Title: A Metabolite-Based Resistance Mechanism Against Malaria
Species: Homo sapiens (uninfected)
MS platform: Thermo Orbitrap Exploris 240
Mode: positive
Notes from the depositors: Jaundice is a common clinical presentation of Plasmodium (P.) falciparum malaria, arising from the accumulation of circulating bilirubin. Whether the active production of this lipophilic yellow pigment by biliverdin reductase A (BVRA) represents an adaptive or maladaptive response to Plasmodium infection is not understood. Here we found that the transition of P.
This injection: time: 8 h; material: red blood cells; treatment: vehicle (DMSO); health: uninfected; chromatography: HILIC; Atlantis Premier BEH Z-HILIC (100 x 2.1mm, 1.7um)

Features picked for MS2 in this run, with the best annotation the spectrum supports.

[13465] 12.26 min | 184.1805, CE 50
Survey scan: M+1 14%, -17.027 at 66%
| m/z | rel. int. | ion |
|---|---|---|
| 72.0810 | 100 | C4H10N+ loss of C6H12N2 |
| 113.1072 | 71 | C6H13N2+ loss of C4H9N |
| 86.0962 | 57 | C5H12N+ loss of C5H10N2 |
Interpretation: Ion formula C10H22N3+; adduct and structure open. (p = 0.99)

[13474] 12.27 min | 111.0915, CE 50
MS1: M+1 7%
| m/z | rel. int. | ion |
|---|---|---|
| 111.0915 | 100 | C6H11N2+ (precursor) |
| 70.0651 | 19 | C4H8N+ loss of C2H3N |
| 83.0602 | 2 | C4H7N2+ loss of C2H4 |
| 82.0522 | 1 |  |
| 42.0337 | 1 | C2H4N+ loss of C4H7N |
Interpretation: Ion formula C6H11N2+; adduct and structure open. (p = 1.00)

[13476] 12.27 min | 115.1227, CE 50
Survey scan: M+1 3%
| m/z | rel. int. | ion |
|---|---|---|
| 72.0807 | 100 | C4H10N+ loss of C2H5N |
| 55.0542 | 28 | C4H7+ loss of C2H8N2 |
| 70.0654 | 9 | C4H8N+ loss of C2H7N |
| 115.1235 | 8 | C6H15N2+ (precursor) |
| 44.0494 | 5 | C2H6N+ loss of C4H9N |
| 87.0920 | 4 | C4H11N2+ loss of C2H4 |
| 98.0969 | 4 | C6H12N+ loss of NH3 |
Interpretation: Ion C6H15N2+, likely [M+H]+ of C6H14N2; structure open. (p = 0.74).
Ranked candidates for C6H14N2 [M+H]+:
- 2,4,5-trimethylimidazolidine, CC1NC(C)C(C)N1 0.05
- 2-methyl-1,3-diazepane, CC1NCCCCN1 0.04
- N'-ethenylbutane-1,4-diamine, C=CNCCCCN 0.04
- 2-(aziridin-1-yl)-2-methylpropan-1-amine, CC(C)(CN)N1CC1 0.03
- other 0.84

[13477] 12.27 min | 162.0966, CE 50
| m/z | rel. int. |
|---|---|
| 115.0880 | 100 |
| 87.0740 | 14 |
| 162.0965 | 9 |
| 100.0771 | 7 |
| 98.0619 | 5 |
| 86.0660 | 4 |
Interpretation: No annotation.

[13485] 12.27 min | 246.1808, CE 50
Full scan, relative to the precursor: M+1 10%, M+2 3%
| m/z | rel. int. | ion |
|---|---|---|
| 100.0755 | 100 | C5H10NO+ loss of C6H14N2O2 |
| 246.1814 | 79 | C11H24N3O3+ (precursor) |
| 117.1025 | 60 | C5H13N2O+ loss of C6H11NO2 |
| 58.0651 | 31 | C3H8N+ loss of C8H16N2O3 |
| 102.9682 | 16 |  |
Interpretation: Ion formula C11H24N3O3+; adduct and structure open. (p = 0.97)
